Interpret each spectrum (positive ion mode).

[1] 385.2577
(57.0339, 22) "C3H5O+",(67.0545, 54) "C5H7+",(79.0543, 24) "C6H7+",(81.0699, 62) "C6H9+",(83.0856, 22) "C6H11+",(91.0542, 56) "C7H7+",(93.0699, 38) "C7H9+",(95.0490, 44) "C6H7O+",(95.0853, 30) "C7H11+",(105.0697, 45) "C8H9+",(107.0853, 48) "C8H11+",(109.1010, 47) "C8H13+",(119.0855, 25) "C9H11+",(123.1167, 22) "C9H15+",(125.0957, 26) "C8H13O+",(133.1010, 100) "C10H13+",(147.1166, 32) "C11H15+",(151.1116, 58) "C10H15O+",(193.1214, 23) "C12H17O2+",(211.1329, 26) "C12H19O3+",(285.1685, 36) "C15H25O5+",(293.2112, 29) "C18H29O3+"
Annotation: The ion is C21H37O6+. RT = 5.9 min

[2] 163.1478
(55.0546, 11) "C4H7+",(67.0545, 33) "C5H7+",(69.0702, 14) "C5H9+",(72.9373, 18),(79.0544, 83) "C6H7+",(81.0700, 51) "C6H9+",(91.0543, 21) "C7H7+",(93.0698, 100) "C7H9+",(95.0855, 41) "C7H11+",(100.0243, 12),(107.0491, 17),(107.0854, 88) "C8H11+",(113.9635, 57),(119.0849, 13) "C9H11+",(121.1010, 96) "C9H13+",(121.9569, 11),(131.9742, 19),(135.1167, 18) "C10H15+",(140.9724, 13),(140.9844, 11),(145.1008, 12),(163.1479, 91) "C12H19+ (precursor)"
Annotation: The ion is C12H19+. RT = 5.9 min

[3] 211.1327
(55.0547, 21) "C4H7+",(67.0546, 27) "C5H7+",(79.0544, 25) "C6H7+",(81.0336, 100) "C5H5O+",(81.0699, 37) "C6H9+",(83.0492, 37) "C5H7O+",(83.0857, 42) "C6H11+",(91.0541, 29) "C7H7+",(93.0701, 27) "C7H9+",(95.0490, 47) "C6H7O+",(105.0696, 24) "C8H9+",(111.0804, 19) "C7H11O+",(119.0853, 31) "C9H11+",(128.9505, 90),(131.0855, 17) "C10H11+",(133.1012, 17) "C10H13+",(146.9614, 40),(147.1166, 18) "C11H15+",(157.1013, 22) "C12H13+",(175.1118, 19) "C12H15O+",(193.1219, 46) "C12H17O2+",(211.1328, 25) "C12H19O3+ (precursor)"
Annotation: Ion C12H19O3+, likely [M+H]+ of C12H18O3; structure open. RT = 5.9 min.
Possible structures for C12H18O3 [M+H]+ (probability): 0.44 2-furan-octanoic acid, O=C(O)CCCCCCCc1ccco1 | 0.56 none of these

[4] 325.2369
(55.0547, 43) "C4H7+",(57.0340, 38) "C3H5O+",(67.0545, 62) "C5H7+",(69.0701, 92) "C5H9+",(79.0543, 45) "C6H7+",(81.0700, 100) "C6H9+",(93.0699, 72) "C7H9+",(95.0855, 80) "C7H11+",(99.0803, 39) "C6H11O+",(107.0855, 58) "C8H11+",(109.1011, 53) "C8H13+",(111.0805, 32) "C7H11O+",(121.1010, 98) "C9H13+",(123.1168, 37) "C9H15+",(125.0961, 38) "C8H13O+",(135.1164, 56) "C10H15+",(139.1118, 58) "C9H15O+",(141.0907, 33) "C8H13O2+",(141.1273, 38) "C9H17O+",(155.1061, 61) "C9H15O2+",(205.1949, 38),(325.2412, 39)
Annotation: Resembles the [M+H-H2O]+ spectrum of MG 16:1 (m/z 311.2581); the precursor differs by +O -H2. Ion formula C19H33O4+. The scaffold is a hypothesis. RT = 5.9 min

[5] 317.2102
(67.0546, 10) "C5H7+",(71.0857, 10) "C5H11+",(79.0544, 12) "C6H7+",(81.0699, 12) "C6H9+",(91.0539, 11) "C7H7+",(93.0698, 9) "C7H9+",(95.0855, 10) "C7H11+",(99.0800, 10) "C6H11O+",(105.0699, 19) "C8H9+",(107.0853, 7) "C8H11+",(117.0688, 8) "C9H9+",(119.0856, 20) "C9H11+",(123.0805, 9) "C8H11O+",(131.0856, 20) "C10H11+",(133.0649, 8) "C9H9O+",(133.1012, 11) "C10H13+",(145.1008, 9) "C11H13+",(169.1016, 10) "C13H13+",(201.1269, 9) "C14H17O+",(253.1107, 9),(299.2003, 25) "C20H27O2+",(317.2101, 100) "C20H29O3+ (precursor)"
Annotation: The ion is C20H29O3+. RT = 5.9 min

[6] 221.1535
(67.0544, 10) "C5H7+",(79.0544, 27) "C6H7+",(81.0700, 30) "C6H9+",(91.0541, 14) "C7H7+",(93.0699, 47) "C7H9+",(95.0491, 37) "C6H7O+",(95.0855, 16) "C7H11+",(105.0699, 23) "C8H9+",(107.0854, 47) "C8H11+",(119.0854, 23) "C9H11+",(121.1006, 13) "C9H13+",(133.1010, 11) "C10H13+",(138.9587, 14),(143.0852, 12) "C11H11+",(147.1164, 10) "C11H15+",(156.9694, 21),(161.0957, 9) "C11H13O+",(161.1324, 38) "C12H17+",(179.1424, 10) "C12H19O+",(185.1322, 19) "C14H17+",(203.1431, 18) "C14H19O+",(221.1534, 100) "C14H21O2+ (precursor)"
Annotation: The ion is C14H21O2+. RT = 5.9 min

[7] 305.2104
(67.0545, 36) "C5H7+",(79.0543, 39) "C6H7+",(81.0699, 71) "C6H9+",(91.0541, 35) "C7H7+",(93.0698, 56) "C7H9+",(95.0854, 39) "C7H11+",(105.0700, 28) "C8H9+",(107.0490, 64) "C7H7O+",(107.0856, 32) "C8H11+",(117.0699, 28) "C9H9+",(119.0855, 48) "C9H11+",(121.0650, 28) "C8H9O+",(131.0853, 32) "C10H11+",(135.0804, 58) "C9H11O+",(145.1012, 35) "C11H13+",(147.0806, 29) "C10H11O+",(149.0959, 51) "C10H13O+",(157.1008, 27) "C12H13+",(175.1114, 32) "C12H15O+",(177.1274, 47) "C12H17O+",(273.1841, 59),(305.2107, 100) "C19H29O3+ (precursor)"
Annotation: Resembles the [M+H-H2O]+ spectrum of FA 20:4;O (m/z 303.2319); the precursor differs by +O -CH2. Ion formula C19H29O3+. The formula is firmer than the structure. RT = 6.0 min

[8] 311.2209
(55.0183, 10),(55.0547, 8) "C4H7+",(67.0545, 11) "C5H7+",(69.0702, 6) "C5H9+",(71.0857, 13) "C5H11+",(79.0544, 6) "C6H7+",(81.0700, 12) "C6H9+",(83.0855, 10) "C6H11+",(93.0698, 8) "C7H9+",(95.0855, 14) "C7H11+",(97.1011, 9) "C7H13+",(99.0803, 13) "C6H11O+",(107.0854, 6) "C8H11+",(109.1014, 6) "C8H13+",(111.0804, 25) "C7H11O+",(121.1012, 6) "C9H13+",(125.0960, 8),(133.1010, 4) "C10H13+",(135.1169, 5) "C10H15+",(275.2003, 7) "C18H27O2+",(293.2105, 100) "C18H29O3+",(294.2133, 11)
Annotation: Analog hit: FA 18:1;O2 | [M+H-H2O]+ | delta +13.9793 | +O -H2. Ion formula C18H31O4+. The scaffold is a hypothesis. RT = 6.0 min

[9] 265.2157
(67.0545, 67) "C5H7+",(69.0702, 14) "C5H9+",(71.0858, 44) "C5H11+",(79.0543, 13) "C6H7+",(81.0700, 100) "C6H9+",(83.0859, 9) "C6H11+",(91.0542, 12) "C7H7+",(93.0698, 26) "C7H9+",(95.0855, 98) "C7H11+",(97.1015, 9) "C7H13+",(99.0804, 38) "C6H11O+",(107.0854, 15) "C8H11+",(109.1011, 41) "C8H13+",(121.1012, 20) "C9H13+",(123.1167, 24) "C9H15+",(131.0860, 9) "C10H11+",(133.1009, 21) "C10H13+",(135.1165, 17) "C10H15+",(137.1323, 14) "C10H17+",(149.1323, 15) "C11H17+",(151.1121, 9) "C10H15O+",(265.2159, 67) "C17H29O2+ (precursor)"
Annotation: The ion is C17H29O2+. RT = 6.0 min

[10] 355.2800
(55.0547, 21) "C4H7+",(57.0339, 19) "C3H5O+",(57.0702, 19) "C4H9+",(67.0545, 55) "C5H7+",(69.0701, 49) "C5H9+",(79.0544, 19) "C6H7+",(81.0700, 100) "C6H9+",(83.0857, 37) "C6H11+",(93.0697, 30) "C7H9+",(95.0855, 79) "C7H11+",(97.1012, 30) "C7H13+",(107.0856, 24) "C8H11+",(109.1011, 51) "C8H13+",(121.1011, 37) "C9H13+",(123.1166, 26) "C9H15+",(133.1011, 26) "C10H13+",(135.1165, 27) "C10H15+",(147.1166, 25) "C11H15+",(149.1321, 24) "C11H17+",(245.2255, 31) "C18H29+",(263.2358, 34) "C18H31O+",(337.2726, 27)
Annotation: Formula C19H40O4 ([M+Na]+), rings plus double bonds: 0. No structure assigned. RT = 6.1 min

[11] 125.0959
(55.0183, 100) "C3H3O+",(55.0547, 36) "C4H7+",(56.9652, 3),(57.9352, 3),(67.0546, 3),(69.0701, 9) "C5H9+",(71.9520, 4),(79.0543, 7) "C6H7+",(81.0699, 12) "C6H9+",(83.0492, 6) "C5H7O+",(83.9299, 3),(84.9597, 81),(97.1012, 5) "C7H13+",(98.9841, 18),(102.9481, 6),(102.9562, 5),(102.9701, 10),(107.0854, 5) "C8H11+",(115.9639, 3),(116.9718, 11),(125.0962, 24) "C8H13O+ (precursor)"
Annotation: The ion is C8H13O+. May be an in-source fragment. RT = 6.2 min

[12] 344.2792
(55.0546, 11) "C4H7+",(67.0544, 9) "C5H7+",(71.0856, 23) "C5H11+",(79.0543, 9) "C6H7+",(81.0699, 11) "C6H9+",(83.0855, 19) "C6H11+",(93.0698, 13) "C7H9+",(97.1010, 58) "C7H13+",(99.0804, 23) "C6H11O+",(107.0854, 31) "C8H11+",(109.1010, 10) "C8H13+",(125.0959, 100) "C8H13O+",(135.0801, 18) "C9H11O+",(149.1327, 8) "C11H17+",(151.1114, 12) "C10H15O+",(153.0908, 21) "C9H13O2+",(157.1221, 15) "C9H17O2+",(203.1273, 98) "C10H19O4+",(259.2051, 5) "C18H27O+",(277.2158, 40) "C18H29O2+",(291.2317, 13) "C19H31O2+",(309.2426, 14) "C19H33O3+"
Annotation: The ion is C19H38NO4+. RT = 6.2 min

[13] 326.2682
(55.0547, 27) "C4H7+",(67.0545, 35) "C5H7+",(71.0857, 97) "C5H11+",(81.0699, 53) "C6H9+",(83.0855, 33) "C6H11+",(91.0541, 25) "C7H7+",(93.0698, 37) "C7H9+",(95.0853, 38) "C7H11+",(97.1011, 78) "C7H13+",(99.0804, 100) "C6H11O+",(107.0853, 57) "C8H11+",(109.1013, 27) "C8H13+",(125.0960, 98) "C8H13O+",(126.1274, 43),(131.0854, 29) "C10H11+",(133.1010, 31) "C10H13+",(135.0800, 35) "C9H11O+",(145.1009, 35) "C11H13+",(151.1116, 28) "C10H15O+",(203.1273, 78),(212.1641, 31) "C12H22NO2+",(277.2144, 45)
Annotation: The ion is C19H36NO3+. RT = 6.2 min

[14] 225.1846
(55.0547, 25) "C4H7+",(67.0545, 30) "C5H7+",(69.0701, 43) "C5H9+",(79.0543, 15) "C6H7+",(81.0335, 34) "C5H5O+",(81.0699, 68) "C6H9+",(83.0857, 86) "C6H11+",(91.0541, 31) "C7H7+",(93.0700, 15) "C7H9+",(95.0854, 76) "C7H11+",(97.1011, 31) "C7H13+",(105.0698, 13) "C8H9+",(107.0853, 30) "C8H11+",(109.1012, 47) "C8H13+",(111.0803, 32) "C7H11O+",(119.0857, 27) "C9H11+",(131.0015, 30),(133.1010, 33),(147.1169, 33) "C11H15+",(149.0121, 29),(175.1481, 100) "C13H19+",(193.1590, 36) "C13H21O+"
Annotation: The ion is C14H25O2+. RT = 6.2 min

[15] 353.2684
(57.0703, 28) "C4H9+",(67.0545, 63) "C5H7+",(69.0702, 30) "C5H9+",(71.0857, 92) "C5H11+",(79.0543, 29) "C6H7+",(81.0699, 100) "C6H9+",(83.0856, 23) "C6H11+",(93.0698, 42) "C7H9+",(95.0854, 79) "C7H11+",(99.0803, 83) "C6H11O+",(107.0854, 37) "C8H11+",(109.1011, 49) "C8H13+",(121.1010, 35) "C9H13+",(123.1166, 22) "C9H15+",(135.1166, 33) "C10H15+",(147.1167, 49) "C11H15+",(163.1481, 20) "C12H19+",(169.1222, 34) "C10H17O2+",(243.2105, 20) "C18H27+",(261.2208, 36) "C18H29O+",(279.2313, 40) "C18H31O2+",(353.2685, 55) "C21H37O4+ (precursor)"
Annotation: The ion is C21H37O4+. RT = 6.3 min

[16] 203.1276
(55.0547, 23) "C4H7+",(67.0545, 12) "C5H7+",(69.0335, 4) "C4H5O+",(69.0702, 8) "C5H9+",(79.0545, 13) "C6H7+",(81.0701, 9) "C6H9+",(83.0856, 28) "C6H11+",(91.0542, 11) "C7H7+",(93.0699, 9) "C7H9+",(97.1011, 85) "C7H13+",(105.0698, 17) "C8H9+",(107.0854, 33) "C8H11+",(117.0695, 11) "C9H9+",(119.0856, 19) "C9H11+",(125.0960, 100) "C8H13O+",(129.0701, 5),(133.1012, 9),(135.0803, 20) "C9H11O+",(143.0853, 11),(153.0909, 13) "C9H13O2+",(185.1319, 14),(203.1271, 14) "C10H19O4+ (precursor)"
Annotation: The ion is C10H19O4+. May be an in-source fragment. Possibly an in-source product of scan 12. RT = 6.3 min

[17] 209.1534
(67.0545, 73) "C5H7+",(69.0702, 5) "C5H9+",(79.0543, 12) "C6H7+",(81.0700, 100) "C6H9+",(83.0855, 5) "C6H11+",(84.9596, 5),(91.0542, 7) "C7H7+",(93.0699, 20) "C7H9+",(95.0854, 91) "C7H11+",(107.0855, 29) "C8H11+",(109.1010, 16) "C8H13+",(117.9594, 27),(121.1009, 8) "C9H13+",(131.0853, 21) "C10H11+",(135.0803, 6) "C9H11O+",(135.9698, 8),(147.1163, 8) "C11H15+",(149.1324, 28) "C11H17+",(163.1481, 6) "C12H19+",(173.1322, 23) "C13H17+",(191.1429, 10) "C13H19O+",(209.1538, 20) "C13H21O2+ (precursor)"
Annotation: The ion is C13H21O2+. RT = 6.3 min

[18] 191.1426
(67.0545, 11) "C5H7+",(79.0543, 8) "C6H7+",(81.0699, 16) "C6H9+",(91.0542, 15) "C7H7+",(93.0697, 20) "C7H9+",(95.0855, 11) "C7H11+",(97.0648, 6) "C6H9O+",(105.0696, 9) "C8H9+",(107.0489, 9) "C7H7O+",(107.0853, 12) "C8H11+",(117.0695, 13) "C9H9+",(119.0856, 7) "C9H11+",(121.1011, 14) "C9H13+",(131.0853, 42) "C10H11+",(133.1011, 7) "C10H13+",(135.1164, 6) "C10H15+",(145.1010, 14) "C11H13+",(147.1167, 23) "C11H15+",(173.0961, 8),(173.1323, 75) "C13H17+",(174.1357, 6),(191.1428, 100) "C13H19O+ (precursor)"
Annotation: The ion is C13H19O+. May be an in-source fragment. RT = 6.3 min

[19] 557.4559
(55.0546, 13) "C4H7+",(67.0545, 23) "C5H7+",(69.0701, 22) "C5H9+",(81.0700, 34) "C6H9+",(83.0857, 14) "C6H11+",(93.0697, 15) "C7H9+",(95.0854, 32) "C7H11+",(97.1012, 12) "C7H13+",(105.0699, 22) "C8H9+",(107.0854, 12) "C8H11+",(109.1011, 14) "C8H13+",(119.0854, 30) "C9H11+",(123.1165, 12) "C9H15+",(131.0854, 13) "C10H11+",(133.1010, 12) "C10H13+",(145.1010, 14) "C11H13+",(147.1167, 11) "C11H15+",(161.1324, 18) "C12H17+",(175.1475, 14) "C13H19+",(187.1479, 9) "C14H19+",(201.1635, 10) "C15H21+",(557.4556, 100) "C36H61O4+ (precursor)"
Annotation: The ion is C36H61O4+. RT = 6.3 min

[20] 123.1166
(55.0547, 3),(56.9652, 16),(67.0545, 64) "C5H7+",(70.0128, 11),(72.9374, 6),(79.0180, 50),(79.0544, 12) "C6H7+",(81.0700, 100) "C6H9+",(82.0732, 4),(88.0231, 19),(95.0855, 7) "C7H11+",(100.0242, 4),(123.1166, 15) "C9H15+ (precursor)"
Annotation: The ion is C9H15+. RT = 6.3 min

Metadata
Organism: Mus musculus
MS platform: Q Exactive
Extract: methanol-water (1:1)
Method: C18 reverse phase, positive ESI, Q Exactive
Sex: female
Material: kidney
Study: ABX 3D Mouse Plates 17-21
Repository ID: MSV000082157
